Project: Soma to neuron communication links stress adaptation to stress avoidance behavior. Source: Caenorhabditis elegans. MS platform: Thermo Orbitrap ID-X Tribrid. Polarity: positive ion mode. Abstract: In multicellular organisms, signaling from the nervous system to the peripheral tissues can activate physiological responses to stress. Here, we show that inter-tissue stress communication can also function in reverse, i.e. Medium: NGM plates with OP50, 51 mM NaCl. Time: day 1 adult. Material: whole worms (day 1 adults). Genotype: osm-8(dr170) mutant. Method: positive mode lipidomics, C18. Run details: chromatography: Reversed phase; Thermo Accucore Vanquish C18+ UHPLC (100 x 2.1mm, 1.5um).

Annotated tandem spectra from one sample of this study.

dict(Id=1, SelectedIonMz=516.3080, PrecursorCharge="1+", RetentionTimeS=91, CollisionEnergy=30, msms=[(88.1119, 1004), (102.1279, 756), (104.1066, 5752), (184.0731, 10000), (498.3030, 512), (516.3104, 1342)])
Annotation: Peaks explained: 184.0731 C5H15NO4P+, 104.1066 C5H14NO+, 102.1279 C6H16N+, 88.1119 C5H14N+. LPC 18:4, C26H46NO7P, [M+H]+; lysophosphatidylcholine by its class-specific fragments.

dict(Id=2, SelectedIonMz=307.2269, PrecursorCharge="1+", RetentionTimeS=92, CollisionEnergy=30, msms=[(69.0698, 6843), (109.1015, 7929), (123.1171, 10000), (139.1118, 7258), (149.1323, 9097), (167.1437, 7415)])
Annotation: Fragments: 167.1437 C11H19O+, 149.1323 C11H17+, 139.1118 C9H15O+, 123.1171 C9H15+, 109.1015 C8H13+, 69.0698 C5H9+. Ion formula C19H31O3+; adduct and structure open.

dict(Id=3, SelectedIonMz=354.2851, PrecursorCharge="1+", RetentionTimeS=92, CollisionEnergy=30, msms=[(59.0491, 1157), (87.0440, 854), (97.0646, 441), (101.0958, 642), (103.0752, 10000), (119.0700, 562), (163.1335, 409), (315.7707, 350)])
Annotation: Ion C17H40NO6+, likely [M+NH4]+ of C17H36O6; structure open. Likely class: Organooxygen compounds.
Possible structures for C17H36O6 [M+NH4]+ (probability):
  CCCCOCCOCCOCOCCOCCOCCCC: 42%
  none of these: 58%

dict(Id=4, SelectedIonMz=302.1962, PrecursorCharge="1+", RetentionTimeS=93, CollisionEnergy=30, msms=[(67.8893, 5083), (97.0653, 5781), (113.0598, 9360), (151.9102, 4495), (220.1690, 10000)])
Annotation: Fragments: 220.1690 C14H22NO+, 113.0598 C6H9O2+. Ion formula C15H28NO5+; adduct and structure open.

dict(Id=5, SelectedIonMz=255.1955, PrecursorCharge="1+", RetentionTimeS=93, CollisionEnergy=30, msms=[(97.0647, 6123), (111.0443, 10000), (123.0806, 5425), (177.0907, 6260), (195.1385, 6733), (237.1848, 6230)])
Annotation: Peaks explained: 237.1848 C15H25O2+, 195.1385 C12H19O2+, 123.0806 C8H11O+, 111.0443 C6H7O2+, 97.0647 C6H9O+. Ion formula C15H27O3+; adduct and structure open.
